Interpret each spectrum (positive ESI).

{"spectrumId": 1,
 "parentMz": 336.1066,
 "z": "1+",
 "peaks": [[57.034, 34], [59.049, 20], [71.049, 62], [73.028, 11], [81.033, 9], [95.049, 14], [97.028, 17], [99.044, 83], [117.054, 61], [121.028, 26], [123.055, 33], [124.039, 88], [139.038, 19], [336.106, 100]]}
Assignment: Ion formula C16H18NO7+; adduct and structure open. Confidence 0.93. Observed at 0.5 min.

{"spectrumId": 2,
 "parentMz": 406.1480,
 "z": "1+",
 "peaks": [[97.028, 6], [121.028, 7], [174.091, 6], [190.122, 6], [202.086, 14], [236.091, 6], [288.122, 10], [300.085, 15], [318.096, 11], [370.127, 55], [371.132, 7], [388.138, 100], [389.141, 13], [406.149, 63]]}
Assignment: C20H24NO8+; most likely C20H23NO8 as [M+H]+. No structure assigned. Confidence 0.81. Observed at 3.4 min.

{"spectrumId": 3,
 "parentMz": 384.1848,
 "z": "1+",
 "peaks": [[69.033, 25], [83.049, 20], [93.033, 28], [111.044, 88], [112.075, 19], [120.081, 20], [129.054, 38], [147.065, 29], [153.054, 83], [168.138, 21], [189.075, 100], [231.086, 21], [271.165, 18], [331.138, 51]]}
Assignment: Ion formula C15H30NO10+; adduct and structure open. Confidence 1.00. Observed at 3.0 min.

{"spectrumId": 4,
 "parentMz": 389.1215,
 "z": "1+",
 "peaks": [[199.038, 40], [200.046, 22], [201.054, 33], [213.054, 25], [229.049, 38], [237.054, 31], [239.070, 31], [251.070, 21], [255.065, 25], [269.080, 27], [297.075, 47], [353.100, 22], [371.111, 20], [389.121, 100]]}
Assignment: Tentative composition C20H21O8+. Confidence 0.83. Observed at 3.7 min.

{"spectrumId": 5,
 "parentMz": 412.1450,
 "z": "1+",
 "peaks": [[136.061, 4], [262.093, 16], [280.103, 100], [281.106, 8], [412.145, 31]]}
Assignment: C16H22N5O8+; most likely C16H21N5O8 as [M+H]+. No structure assigned. Likely class: Purine nucleosides. Confidence 0.95. Observed at 0.3 min.
Structure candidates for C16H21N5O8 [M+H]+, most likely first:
- 16% O=C(O)CCCC(Nc1ncnc2c1ncn2C1OC(CO)C(O)C1O)C(=O)O (in silico)
- 8% CC1(C(=O)[O-])Nc2c3ncn(C4OC(CO)C(O)C4O)c3nc[n+]2C(C)(O)C1O
- 76% something else

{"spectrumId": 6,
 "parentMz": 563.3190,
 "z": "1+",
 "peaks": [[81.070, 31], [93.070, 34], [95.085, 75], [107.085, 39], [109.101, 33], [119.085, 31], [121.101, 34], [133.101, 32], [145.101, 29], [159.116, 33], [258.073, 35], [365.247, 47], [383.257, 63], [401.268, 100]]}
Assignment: C31H47O9+; most likely C31H46O9 as [M+H]+. No structure assigned. Confidence 0.93. Observed at 3.7 min.

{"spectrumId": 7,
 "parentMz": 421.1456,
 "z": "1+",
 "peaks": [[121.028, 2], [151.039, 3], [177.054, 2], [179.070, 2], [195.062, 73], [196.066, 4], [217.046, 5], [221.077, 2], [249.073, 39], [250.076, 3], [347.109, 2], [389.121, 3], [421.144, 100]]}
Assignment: C19H26NaO9+; most likely C19H26O9 as [M+Na]+. No structure assigned. Confidence 0.99. Observed at 3.6 min.

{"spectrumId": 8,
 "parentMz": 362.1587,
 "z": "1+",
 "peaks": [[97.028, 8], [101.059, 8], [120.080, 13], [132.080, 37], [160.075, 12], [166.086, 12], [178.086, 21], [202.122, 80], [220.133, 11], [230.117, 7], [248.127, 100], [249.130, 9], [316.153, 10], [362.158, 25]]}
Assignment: C19H24NO6+; most likely C19H23NO6 as [M+H]+. No structure assigned. Likely class: Carboxylic acids and derivatives. Confidence 0.98. Observed at 3.4 min.

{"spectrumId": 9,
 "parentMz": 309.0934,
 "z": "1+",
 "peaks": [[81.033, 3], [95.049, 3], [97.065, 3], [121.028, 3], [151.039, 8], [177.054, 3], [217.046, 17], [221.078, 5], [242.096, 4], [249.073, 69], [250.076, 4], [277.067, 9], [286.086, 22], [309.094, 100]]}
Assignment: C13H18NaO7+; most likely C13H18O7 as [M+Na]+. No structure assigned. Confidence 0.98. Observed at 2.7 min.

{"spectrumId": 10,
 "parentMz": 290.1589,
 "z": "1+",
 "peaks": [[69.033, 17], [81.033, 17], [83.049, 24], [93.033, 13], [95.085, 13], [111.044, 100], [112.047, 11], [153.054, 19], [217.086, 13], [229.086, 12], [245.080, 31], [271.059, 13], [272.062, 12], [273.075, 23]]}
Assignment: C13H24NO6+; most likely C13H20O6 as [M+NH4]+. No structure assigned. Confidence 0.92. Observed at 1.0 min.

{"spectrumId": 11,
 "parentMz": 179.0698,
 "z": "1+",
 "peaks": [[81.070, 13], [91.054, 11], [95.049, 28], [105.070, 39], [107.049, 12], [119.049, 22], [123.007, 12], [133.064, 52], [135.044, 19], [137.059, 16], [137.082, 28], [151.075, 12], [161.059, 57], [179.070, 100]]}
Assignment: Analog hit: 2-(hydroxymethyl)benzoic acid | O=C(O)c1ccccc1CO | [M+H]+ | delta +26.0157 | +C2H2. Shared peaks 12, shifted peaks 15. So [M+H]+ of C10H10O3. Treat the relationship as a lead only. Observed at 0.1 min.

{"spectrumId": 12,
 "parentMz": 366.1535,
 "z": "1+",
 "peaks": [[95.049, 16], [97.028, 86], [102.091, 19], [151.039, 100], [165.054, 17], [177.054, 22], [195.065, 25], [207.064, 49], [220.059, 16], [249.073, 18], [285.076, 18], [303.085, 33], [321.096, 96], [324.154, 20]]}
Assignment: C18H24NO7+; most likely C18H20O7 as [M+NH4]+. No structure assigned. Confidence 0.95. Observed at 3.1 min.

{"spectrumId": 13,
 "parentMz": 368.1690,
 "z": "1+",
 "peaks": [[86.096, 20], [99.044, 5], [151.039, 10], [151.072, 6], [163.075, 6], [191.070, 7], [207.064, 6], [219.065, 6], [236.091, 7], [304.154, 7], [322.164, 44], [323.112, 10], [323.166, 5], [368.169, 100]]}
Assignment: C18H26NO7+; most likely C18H25NO7 as [M+H]+. No structure assigned. Likely class: Carboxylic acids and derivatives. Confidence 0.84. Observed at 3.0 min.

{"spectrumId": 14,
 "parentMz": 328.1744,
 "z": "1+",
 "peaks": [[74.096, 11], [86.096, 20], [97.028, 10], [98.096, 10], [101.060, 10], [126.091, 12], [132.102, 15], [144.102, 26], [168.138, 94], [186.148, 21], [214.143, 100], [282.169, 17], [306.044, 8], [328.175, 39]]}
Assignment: C16H26NO6+; most likely C16H25NO6 as [M+H]+. No structure assigned. Likely class: Carboxylic acids and derivatives. Confidence 0.94. Observed at 3.1 min.

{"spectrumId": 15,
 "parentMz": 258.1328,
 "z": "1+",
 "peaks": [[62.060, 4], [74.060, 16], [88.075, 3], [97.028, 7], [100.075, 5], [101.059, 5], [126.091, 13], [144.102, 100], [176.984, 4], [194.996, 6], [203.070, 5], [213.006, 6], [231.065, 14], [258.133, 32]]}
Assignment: Ion formula C12H20NO5+; adduct and structure open. Confidence 0.99. Observed at 0.5 min.

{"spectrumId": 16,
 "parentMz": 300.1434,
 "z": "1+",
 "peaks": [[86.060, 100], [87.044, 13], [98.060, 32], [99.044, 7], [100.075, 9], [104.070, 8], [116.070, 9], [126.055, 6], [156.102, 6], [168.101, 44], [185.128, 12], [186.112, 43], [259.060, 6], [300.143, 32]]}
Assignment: Ion formula C14H22NO6+; adduct and structure open. Confidence 0.93. Observed at 0.6 min.

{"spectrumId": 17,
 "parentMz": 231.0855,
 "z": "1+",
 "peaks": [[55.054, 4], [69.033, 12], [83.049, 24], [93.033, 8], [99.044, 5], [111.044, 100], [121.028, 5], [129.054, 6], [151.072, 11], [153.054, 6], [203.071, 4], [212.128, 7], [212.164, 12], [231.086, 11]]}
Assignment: C10H15O6+; most likely C10H14O6 as [M+H]+. No structure assigned. Confidence 0.73. Observed at 0.4 min.
Structure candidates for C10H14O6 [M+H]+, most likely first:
- 26% CC(=O)OC1COC2C(OC(C)=O)COC12
- 7% CC(=O)OCC1OC(O)C=CC1OC(C)=O
- 7% CC(=O)OC1CC2OCC(O2)C1OC(C)=O
- 6% CC(=O)OC1CC(OC(C)=O)C2OCC1O2
- 3% CC(=O)OC1COC2COC1C2OC(C)=O
- 51% something else

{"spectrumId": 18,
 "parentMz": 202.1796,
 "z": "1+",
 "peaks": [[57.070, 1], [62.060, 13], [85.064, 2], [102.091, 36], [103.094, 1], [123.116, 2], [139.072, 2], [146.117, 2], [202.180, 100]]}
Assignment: C11H23NO2, seen as [M+H]+. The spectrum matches 4-Hydroxy-1-(2-hydroxyethyl)-2,2,6,6-tetramethylpiperidine, CC1(C)CC(O)CC(C)(C)N1CCO (MSI level 2). Observed at 0.3 min.

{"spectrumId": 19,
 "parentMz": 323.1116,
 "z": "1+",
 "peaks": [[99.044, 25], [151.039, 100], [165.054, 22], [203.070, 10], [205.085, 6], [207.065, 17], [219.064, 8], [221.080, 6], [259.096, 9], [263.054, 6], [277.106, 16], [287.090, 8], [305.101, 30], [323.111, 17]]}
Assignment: Ion formula C16H19O7+; adduct and structure open. Confidence 1.00. Observed at 3.0 min.

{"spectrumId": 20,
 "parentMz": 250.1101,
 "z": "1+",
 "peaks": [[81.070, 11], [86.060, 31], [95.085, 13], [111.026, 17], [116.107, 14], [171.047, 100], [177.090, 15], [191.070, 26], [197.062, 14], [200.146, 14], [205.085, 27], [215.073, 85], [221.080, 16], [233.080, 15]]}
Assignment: Ion formula C10H20NO4S+; adduct and structure open. Confidence 0.93. Observed at 1.3 min.

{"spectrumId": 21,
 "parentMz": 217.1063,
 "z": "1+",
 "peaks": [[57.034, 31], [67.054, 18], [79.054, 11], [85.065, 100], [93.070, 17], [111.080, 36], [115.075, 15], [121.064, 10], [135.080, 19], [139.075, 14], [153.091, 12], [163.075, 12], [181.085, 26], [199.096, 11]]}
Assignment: Ion formula C10H17O5+; adduct and structure open. Confidence 0.94. Observed at 1.3 min.

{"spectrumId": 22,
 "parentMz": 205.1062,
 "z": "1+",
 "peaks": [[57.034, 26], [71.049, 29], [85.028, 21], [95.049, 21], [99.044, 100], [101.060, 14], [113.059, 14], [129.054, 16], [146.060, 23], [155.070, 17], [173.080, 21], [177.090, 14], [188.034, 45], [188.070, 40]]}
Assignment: Ion formula C9H17O5+; adduct and structure open. Confidence 0.99. Observed at 0.7 min.

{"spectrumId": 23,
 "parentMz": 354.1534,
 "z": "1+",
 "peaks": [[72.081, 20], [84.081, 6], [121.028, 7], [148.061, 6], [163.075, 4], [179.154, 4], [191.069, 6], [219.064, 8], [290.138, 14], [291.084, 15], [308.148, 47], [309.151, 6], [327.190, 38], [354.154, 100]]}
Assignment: Ion formula C17H24NO7+; adduct and structure open. Confidence 0.93. Observed at 2.4 min.

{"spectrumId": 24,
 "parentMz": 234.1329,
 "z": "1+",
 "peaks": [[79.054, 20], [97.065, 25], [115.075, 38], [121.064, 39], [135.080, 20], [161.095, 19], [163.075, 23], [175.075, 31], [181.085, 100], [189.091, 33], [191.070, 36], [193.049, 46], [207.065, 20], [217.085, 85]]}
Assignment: C10H20NO5+; most likely C10H16O5 as [M+NH4]+. No structure assigned. Confidence 0.98. Observed at 0.5 min.

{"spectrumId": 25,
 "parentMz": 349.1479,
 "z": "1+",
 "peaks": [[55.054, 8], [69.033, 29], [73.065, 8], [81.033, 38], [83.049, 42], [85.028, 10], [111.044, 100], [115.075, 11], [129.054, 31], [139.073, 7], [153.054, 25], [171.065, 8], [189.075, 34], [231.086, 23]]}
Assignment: Ion formula C15H25O9+; adduct and structure open. Confidence 0.99. Observed at 2.6 min.

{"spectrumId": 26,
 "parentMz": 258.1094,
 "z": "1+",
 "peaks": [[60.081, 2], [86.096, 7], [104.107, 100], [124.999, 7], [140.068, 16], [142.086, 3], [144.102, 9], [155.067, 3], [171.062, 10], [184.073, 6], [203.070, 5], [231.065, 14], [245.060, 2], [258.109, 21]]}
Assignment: Ion formula C8H21NO6P+; adduct and structure open. Confidence 1.00. Observed at 0.3 min.

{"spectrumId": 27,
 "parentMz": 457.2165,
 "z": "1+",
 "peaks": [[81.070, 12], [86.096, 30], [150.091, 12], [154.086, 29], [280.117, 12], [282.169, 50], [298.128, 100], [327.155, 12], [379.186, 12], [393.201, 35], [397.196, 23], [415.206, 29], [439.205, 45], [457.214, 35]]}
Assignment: C21H33N2O9+; most likely C21H32N2O9 as [M+H]+. No structure assigned. Confidence 0.95. Observed at 3.7 min.

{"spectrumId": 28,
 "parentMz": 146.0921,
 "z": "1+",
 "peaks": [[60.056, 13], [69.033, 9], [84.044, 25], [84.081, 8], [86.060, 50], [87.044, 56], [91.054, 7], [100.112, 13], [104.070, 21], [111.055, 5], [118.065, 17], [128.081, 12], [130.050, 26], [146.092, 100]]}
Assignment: C5H12N3O2+; most likely C5H11N3O2 as [M+H]+. No structure assigned. Confidence 0.92. Observed at 0.3 min.
Structure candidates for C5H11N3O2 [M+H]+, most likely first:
- 27% 4-guanidinobutanoic acid, NC(N)=NCCCC(=O)O
- 73% something else

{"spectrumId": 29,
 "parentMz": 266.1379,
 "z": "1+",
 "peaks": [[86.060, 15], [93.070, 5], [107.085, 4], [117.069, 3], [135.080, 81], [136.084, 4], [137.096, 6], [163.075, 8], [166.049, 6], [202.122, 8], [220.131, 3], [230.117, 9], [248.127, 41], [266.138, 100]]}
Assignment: Ion formula C14H20NO4+; adduct and structure open. Confidence 1.00. Observed at 3.4 min.

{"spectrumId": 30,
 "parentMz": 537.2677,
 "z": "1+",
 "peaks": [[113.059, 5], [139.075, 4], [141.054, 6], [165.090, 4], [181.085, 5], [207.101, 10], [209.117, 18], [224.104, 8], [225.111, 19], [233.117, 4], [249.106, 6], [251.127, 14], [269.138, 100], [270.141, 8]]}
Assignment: Ion formula C28H41O10+; adduct and structure open. Likely class: Pyrans. Confidence 0.99. Observed at 3.6 min.

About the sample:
Organism: Alternaria
Acquired on: Q Exactive
Material: fungal culture extract
Extract: ethyl acetate
Time: 3 weeks
Method: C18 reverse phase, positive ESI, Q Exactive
Title: Chemical and Genetic Fungal Diversity
Accession: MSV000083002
